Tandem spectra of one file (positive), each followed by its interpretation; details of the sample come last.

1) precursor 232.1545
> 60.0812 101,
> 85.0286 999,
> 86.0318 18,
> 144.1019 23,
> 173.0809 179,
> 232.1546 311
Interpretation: Fragments are those of a acylcarnitine. Mass fits CAR 4:0, C11H21NO4, as [M+H]+. RT = 36 s.
Peaks: m/z 60.0812 C3H10N+ | m/z 85.0286 C4H5O2+ | m/z 173.0809 C8H13O4+ | m/z 232.1546 precursor

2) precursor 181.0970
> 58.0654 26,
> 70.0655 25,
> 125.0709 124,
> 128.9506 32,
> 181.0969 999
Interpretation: Ion formula C9H13N2O2+; adduct and structure open. Estimated probability 0.97. RT = 28 s.
Peaks: m/z 58.0654 C3H8N+ | m/z 70.0655 C4H8N+ | m/z 125.0709 C6H9N2O+ | m/z 181.0969 precursor

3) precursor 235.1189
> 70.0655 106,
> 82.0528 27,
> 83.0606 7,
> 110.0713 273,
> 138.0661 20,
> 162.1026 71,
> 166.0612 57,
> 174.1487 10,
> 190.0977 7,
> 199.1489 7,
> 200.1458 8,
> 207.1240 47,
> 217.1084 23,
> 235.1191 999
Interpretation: Putatively Cyclo(his-pro) (C11H14N4O2, [M+H]+): O=C1NC(Cc2cnc[nH]2)C(=O)N2CCCC12 A positional isomer or stereoisomer could give the same spectrum. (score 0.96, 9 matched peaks). RT = 16 s.
Peaks: m/z 70.0655 C4H8N+ | m/z 110.0713 C5H8N3+ | m/z 138.0661 C6H8N3O+ | m/z 162.1026 C9H12N3+ | m/z 166.0612 C7H8N3O2+ | m/z 190.0977 C10H12N3O+ | m/z 207.1240 C10H15N4O+ | m/z 217.1084 C11H13N4O+ | m/z 235.1191 precursor

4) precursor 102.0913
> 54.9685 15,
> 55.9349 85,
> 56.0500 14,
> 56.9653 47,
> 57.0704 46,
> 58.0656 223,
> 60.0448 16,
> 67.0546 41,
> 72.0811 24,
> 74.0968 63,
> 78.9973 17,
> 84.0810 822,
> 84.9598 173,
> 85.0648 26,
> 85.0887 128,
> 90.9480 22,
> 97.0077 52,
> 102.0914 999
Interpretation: Ion formula C5H12NO+; adduct and structure open. Estimated probability 0.99. RT = 19 s.
Peaks: m/z 57.0704 C4H9+ | m/z 58.0656 C3H8N+ | m/z 67.0546 C5H7+ | m/z 74.0968 C4H12N+ | m/z 84.0810 C5H10N+ | m/z 102.0914 precursor

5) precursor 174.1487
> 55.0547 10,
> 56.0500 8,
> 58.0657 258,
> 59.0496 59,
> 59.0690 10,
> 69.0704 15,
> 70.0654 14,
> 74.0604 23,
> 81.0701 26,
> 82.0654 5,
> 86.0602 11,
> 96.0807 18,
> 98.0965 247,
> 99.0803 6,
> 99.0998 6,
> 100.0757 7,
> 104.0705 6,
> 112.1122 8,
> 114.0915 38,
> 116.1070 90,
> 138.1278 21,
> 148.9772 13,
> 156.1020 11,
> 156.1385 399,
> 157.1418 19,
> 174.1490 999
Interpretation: Ion formula C9H20NO2+; adduct and structure open. Estimated probability 1.00. RT = 16 s.
Peaks: m/z 58.0657 C3H8N+ | m/z 59.0496 C3H7O+ | m/z 74.0604 C3H8NO+ | m/z 81.0701 C6H9+ | m/z 96.0807 C6H10N+ | m/z 98.0965 C6H12N+ | m/z 114.0915 C6H12NO+ | m/z 116.1070 C6H14NO+ | m/z 138.1278 C9H16N+ | m/z 156.1385 C9H18NO+ | m/z 174.1490 precursor

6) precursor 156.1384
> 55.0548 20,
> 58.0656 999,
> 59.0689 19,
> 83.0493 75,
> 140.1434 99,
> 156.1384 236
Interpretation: Ion formula C9H18NO+; adduct and structure open. Class: Piperidines. Possibly formed in the source. Estimated probability 1.00. RT = 17 s.
Peaks: m/z 58.0656 C3H8N+ | m/z 83.0493 C5H7O+ | m/z 156.1384 precursor

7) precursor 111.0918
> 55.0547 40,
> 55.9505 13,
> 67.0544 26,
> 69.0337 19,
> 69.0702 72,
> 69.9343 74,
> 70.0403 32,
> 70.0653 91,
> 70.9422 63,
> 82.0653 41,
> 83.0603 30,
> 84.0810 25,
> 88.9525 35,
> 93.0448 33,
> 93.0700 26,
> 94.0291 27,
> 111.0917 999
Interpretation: Ion formula C6H11N2+; adduct and structure open. Estimated probability 0.99. RT = 51 s.
Peaks: m/z 55.0547 C4H7+ | m/z 67.0544 C5H7+ | m/z 69.0702 C5H9+ | m/z 70.0653 C4H8N+ | m/z 82.0653 C5H8N+ | m/z 83.0603 C4H7N2+ | m/z 84.0810 C5H10N+ | m/z 111.0917 precursor

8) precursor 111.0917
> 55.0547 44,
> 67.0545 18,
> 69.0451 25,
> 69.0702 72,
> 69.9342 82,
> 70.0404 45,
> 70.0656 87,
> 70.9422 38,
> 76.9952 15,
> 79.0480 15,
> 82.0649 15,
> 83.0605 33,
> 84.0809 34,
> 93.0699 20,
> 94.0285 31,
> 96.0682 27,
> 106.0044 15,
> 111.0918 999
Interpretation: Ion formula C6H11N2+; adduct and structure open. Estimated probability 0.99. RT = 6 s.
Peaks: m/z 55.0547 C4H7+ | m/z 67.0545 C5H7+ | m/z 69.0451 C3H5N2+ | m/z 69.0702 C5H9+ | m/z 70.0656 C4H8N+ | m/z 82.0649 C5H8N+ | m/z 83.0605 C4H7N2+ | m/z 84.0809 C5H10N+ | m/z 111.0918 precursor

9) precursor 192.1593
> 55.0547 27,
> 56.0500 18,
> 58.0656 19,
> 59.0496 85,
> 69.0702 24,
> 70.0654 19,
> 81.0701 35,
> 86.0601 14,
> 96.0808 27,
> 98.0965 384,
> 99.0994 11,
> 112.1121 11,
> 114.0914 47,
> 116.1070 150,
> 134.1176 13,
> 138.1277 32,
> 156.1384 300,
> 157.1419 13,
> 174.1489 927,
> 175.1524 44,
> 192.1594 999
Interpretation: [M+H]+ of Triisopropanolamine (C9H21NO3); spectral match. CC(O)CN(CC(C)O)CC(C)O. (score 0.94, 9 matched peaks). RT = 16 s.
Peaks: m/z 59.0496 C3H7O+ | m/z 81.0701 C6H9+ | m/z 96.0808 C6H10N+ | m/z 98.0965 C6H12N+ | m/z 114.0914 C6H12NO+ | m/z 116.1070 C6H14NO+ | m/z 138.1277 C9H16N+ | m/z 156.1384 C9H18NO+ | m/z 174.1489 C9H20NO2+ | m/z 192.1594 precursor

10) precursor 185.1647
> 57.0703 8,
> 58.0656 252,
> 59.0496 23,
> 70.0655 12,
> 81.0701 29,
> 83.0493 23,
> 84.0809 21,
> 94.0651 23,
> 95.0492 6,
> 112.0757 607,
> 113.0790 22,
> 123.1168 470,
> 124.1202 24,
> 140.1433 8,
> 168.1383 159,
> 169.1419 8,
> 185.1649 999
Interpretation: Ion formula C10H21N2O+; adduct and structure open. Estimated probability 1.00. RT = 22 s.
Peaks: m/z 58.0656 C3H8N+ | m/z 81.0701 C6H9+ | m/z 112.0757 C6H10NO+ | m/z 123.1168 C9H15+ | m/z 168.1383 C10H18NO+ | m/z 185.1649 precursor

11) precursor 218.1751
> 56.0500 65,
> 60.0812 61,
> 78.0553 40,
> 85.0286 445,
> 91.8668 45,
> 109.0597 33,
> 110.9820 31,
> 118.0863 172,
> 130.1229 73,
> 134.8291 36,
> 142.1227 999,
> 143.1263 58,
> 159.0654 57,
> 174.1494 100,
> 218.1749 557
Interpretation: Ion formula C11H24NO3+; adduct and structure open. Estimated probability 1.00. RT = 31 s.
Peaks: m/z 56.0500 C3H6N+ | m/z 60.0812 C3H10N+ | m/z 78.0553 C2H8NO2+ | m/z 85.0286 C4H5O2+ | m/z 118.0863 C5H12NO2+ | m/z 130.1229 C7H16NO+ | m/z 142.1227 C8H16NO+ | m/z 174.1494 C9H20NO2+ | m/z 218.1749 precursor

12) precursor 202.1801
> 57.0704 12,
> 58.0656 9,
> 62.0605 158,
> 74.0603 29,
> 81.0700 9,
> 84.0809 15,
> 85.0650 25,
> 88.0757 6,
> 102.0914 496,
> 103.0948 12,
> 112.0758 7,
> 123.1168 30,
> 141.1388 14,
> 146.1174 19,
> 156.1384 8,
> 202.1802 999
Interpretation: Neutral formula C11H23NO2 ([M+H]+); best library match 4-Hydroxy-1-(2-hydroxyethyl)-2,2,6,6-tetramethylpiperidine, SMILES OCCN1C(C)(C)CC(O)CC1(C)C. Stereochemistry is not determined. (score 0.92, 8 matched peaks). RT = 33 s.
Peaks: m/z 62.0605 C2H8NO+ | m/z 81.0700 C6H9+ | m/z 84.0809 C5H10N+ tetrahydropyridinium (piperidine type) | m/z 85.0650 C5H9O+ | m/z 88.0757 C4H10NO+ | m/z 102.0914 C5H12NO+ | m/z 123.1168 C9H15+ | m/z 146.1174 C7H16NO2+ | m/z 202.1802 precursor

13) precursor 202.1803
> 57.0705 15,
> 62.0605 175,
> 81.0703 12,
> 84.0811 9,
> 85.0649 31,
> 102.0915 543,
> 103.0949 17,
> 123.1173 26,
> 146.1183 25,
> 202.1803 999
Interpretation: C11H23NO2, seen as [M+H]+. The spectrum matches 4-Hydroxy-1-(2-hydroxyethyl)-2,2,6,6-tetramethylpiperidine, CC1(C)CC(O)CC(C)(C)N1CCO (MSI level 2). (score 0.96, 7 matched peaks). RT = 93 s.
Peaks: m/z 62.0605 C2H8NO+ | m/z 81.0703 C6H9+ | m/z 84.0811 C5H10N+ tetrahydropyridinium (piperidine type) | m/z 85.0649 C5H9O+ | m/z 102.0915 C5H12NO+ | m/z 123.1173 C9H15+ | m/z 146.1183 C7H16NO2+ | m/z 202.1803 precursor

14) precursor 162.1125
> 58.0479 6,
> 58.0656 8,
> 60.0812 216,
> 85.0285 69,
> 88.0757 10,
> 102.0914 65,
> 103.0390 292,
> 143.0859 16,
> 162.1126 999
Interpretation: Ion formula C7H16NO3+; adduct and structure open. Estimated probability 1.00. RT = 15 s.
Peaks: m/z 60.0812 C3H10N+ | m/z 85.0285 C4H5O2+ | m/z 102.0914 C5H12NO+ | m/z 103.0390 C4H7O3+ | m/z 162.1126 precursor

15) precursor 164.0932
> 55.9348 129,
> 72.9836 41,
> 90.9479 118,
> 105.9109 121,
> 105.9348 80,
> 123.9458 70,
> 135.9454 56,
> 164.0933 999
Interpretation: Unknown. RT = 55 s

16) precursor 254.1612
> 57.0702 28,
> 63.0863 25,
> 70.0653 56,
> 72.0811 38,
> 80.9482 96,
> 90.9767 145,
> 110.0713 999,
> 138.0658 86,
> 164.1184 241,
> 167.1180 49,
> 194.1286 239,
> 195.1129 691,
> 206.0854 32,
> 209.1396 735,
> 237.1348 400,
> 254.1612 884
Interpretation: Ion formula C11H20N5O2+; adduct and structure open. Class: Carboxylic acids and derivatives. Estimated probability 0.96. RT = 19 s.
Peaks: m/z 70.0653 C4H8N+ | m/z 110.0713 C5H8N3+ | m/z 138.0658 C6H8N3O+ | m/z 164.1184 C9H14N3+ | m/z 167.1180 C9H15N2O+ | m/z 194.1286 C10H16N3O+ | m/z 195.1129 C10H15N2O2+ | m/z 209.1396 C10H17N4O+ | m/z 237.1348 C11H17N4O2+ | m/z 254.1612 precursor
Possible structures for C11H19N5O2 [M+H]+ (probability): Verpacamide A, NC(N)=NCCCC1NC(=O)C2CCCN2C1=O: 0.23 | something else: 0.77

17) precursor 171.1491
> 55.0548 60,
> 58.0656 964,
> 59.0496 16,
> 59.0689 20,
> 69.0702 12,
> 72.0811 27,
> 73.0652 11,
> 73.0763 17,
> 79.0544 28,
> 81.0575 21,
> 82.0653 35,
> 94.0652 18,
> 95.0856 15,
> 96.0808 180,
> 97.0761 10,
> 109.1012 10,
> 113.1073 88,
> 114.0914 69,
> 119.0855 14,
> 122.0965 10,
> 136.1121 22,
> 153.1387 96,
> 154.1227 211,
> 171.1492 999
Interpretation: C9H19N2O+; most likely C9H18N2O as [M+H]+. No structure assigned. Estimated probability 0.98. RT = 16 s.
Peaks: m/z 55.0548 C4H7+ | m/z 58.0656 C3H8N+ | m/z 96.0808 C6H10N+ | m/z 113.1073 C6H13N2+ | m/z 114.0914 C6H12NO+ | m/z 153.1387 C9H17N2+ | m/z 154.1227 C9H16NO+ | m/z 171.1492 precursor
Possible structures for C9H18N2O [M+H]+ (probability): CC1(C)CC(=NO)CC(C)(C)N1: 0.38 | something else: 0.62

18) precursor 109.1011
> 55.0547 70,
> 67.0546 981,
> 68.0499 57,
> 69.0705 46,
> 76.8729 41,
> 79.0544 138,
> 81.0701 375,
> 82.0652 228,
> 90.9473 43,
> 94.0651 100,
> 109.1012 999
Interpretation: Ion formula C8H13+; adduct and structure open. Estimated probability 1.00. RT = 21 s.
Peaks: m/z 55.0547 C4H7+ | m/z 67.0546 C5H7+ | m/z 69.0705 C5H9+ | m/z 79.0544 C6H7+ | m/z 81.0701 C6H9+ | m/z 109.1012 precursor

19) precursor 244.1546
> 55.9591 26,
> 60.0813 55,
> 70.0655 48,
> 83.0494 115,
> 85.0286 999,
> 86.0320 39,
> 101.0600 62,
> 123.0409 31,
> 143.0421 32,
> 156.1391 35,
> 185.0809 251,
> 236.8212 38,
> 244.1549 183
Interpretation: [M]+ of CAR 5:1, C12H22NO4; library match, given at the level the spectrum supports. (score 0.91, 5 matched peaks). RT = 69 s.
Peaks: m/z 60.0813 C3H10N+ | m/z 83.0494 C5H7O+ | m/z 85.0286 C4H5O2+ | m/z 101.0600 C5H9O2+ | m/z 185.0809 C9H13O4+ | m/z 244.1549 precursor

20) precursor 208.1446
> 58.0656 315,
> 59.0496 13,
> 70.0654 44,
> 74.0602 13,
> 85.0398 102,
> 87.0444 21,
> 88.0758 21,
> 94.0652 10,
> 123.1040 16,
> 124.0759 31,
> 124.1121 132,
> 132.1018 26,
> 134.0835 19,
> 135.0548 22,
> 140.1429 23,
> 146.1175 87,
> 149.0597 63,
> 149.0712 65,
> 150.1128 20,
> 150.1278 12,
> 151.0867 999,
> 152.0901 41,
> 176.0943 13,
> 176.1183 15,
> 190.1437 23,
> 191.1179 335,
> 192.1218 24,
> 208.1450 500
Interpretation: Ion formula C11H18N3O+; adduct and structure open. Estimated probability 0.99. RT = 18 s.
Peaks: m/z 58.0656 C3H8N+ | m/z 70.0654 C4H8N+ | m/z 85.0398 C3H5N2O+ | m/z 124.1121 C8H14N+ | m/z 149.0712 C8H9N2O+ | m/z 151.0867 C8H11N2O+ | m/z 191.1179 C11H15N2O+ | m/z 208.1450 precursor

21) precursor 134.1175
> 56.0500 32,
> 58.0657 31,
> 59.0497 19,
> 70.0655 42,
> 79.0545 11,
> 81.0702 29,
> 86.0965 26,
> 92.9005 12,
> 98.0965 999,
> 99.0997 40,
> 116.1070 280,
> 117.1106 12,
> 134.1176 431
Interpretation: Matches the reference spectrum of Diisopropanolamine. Formula C6H15NO2, ion [M+H]+, structure CC(O)CNCC(C)O. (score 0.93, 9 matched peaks). RT = 18 s.
Peaks: m/z 56.0500 C3H6N+ | m/z 58.0657 C3H8N+ | m/z 59.0497 C3H7O+ | m/z 70.0655 C4H8N+ | m/z 81.0702 C6H9+ | m/z 98.0965 C6H12N+ | m/z 116.1070 C6H14NO+ | m/z 134.1176 precursor

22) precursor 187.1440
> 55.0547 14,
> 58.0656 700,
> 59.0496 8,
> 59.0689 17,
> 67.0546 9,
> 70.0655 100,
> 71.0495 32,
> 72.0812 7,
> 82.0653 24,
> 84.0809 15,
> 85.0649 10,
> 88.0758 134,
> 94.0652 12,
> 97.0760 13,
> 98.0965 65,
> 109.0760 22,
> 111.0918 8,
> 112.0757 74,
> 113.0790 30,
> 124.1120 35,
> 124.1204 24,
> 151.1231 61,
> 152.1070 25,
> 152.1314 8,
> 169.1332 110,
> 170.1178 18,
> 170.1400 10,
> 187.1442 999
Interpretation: Ion formula C9H19N2O2+; adduct and structure open. Estimated probability 0.99. RT = 17 s.
Peaks: m/z 58.0656 C3H8N+ | m/z 70.0655 C4H8N+ | m/z 71.0495 C4H7O+ | m/z 88.0758 C4H10NO+ | m/z 98.0965 C6H12N+ | m/z 112.0757 C6H10NO+ | m/z 124.1120 C8H14N+ | m/z 151.1231 C9H15N2+ | m/z 169.1332 C9H17N2O+ | m/z 187.1442 precursor

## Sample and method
Sample origin: Pseudomonas psychrophila
Mass spectrometer: Q Exactive
Preparation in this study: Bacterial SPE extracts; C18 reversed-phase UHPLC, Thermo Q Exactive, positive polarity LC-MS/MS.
Dose: 3 mM
Treatment: 3 mM iron added
Method: C18 RP, positive, Q Exactive
Title: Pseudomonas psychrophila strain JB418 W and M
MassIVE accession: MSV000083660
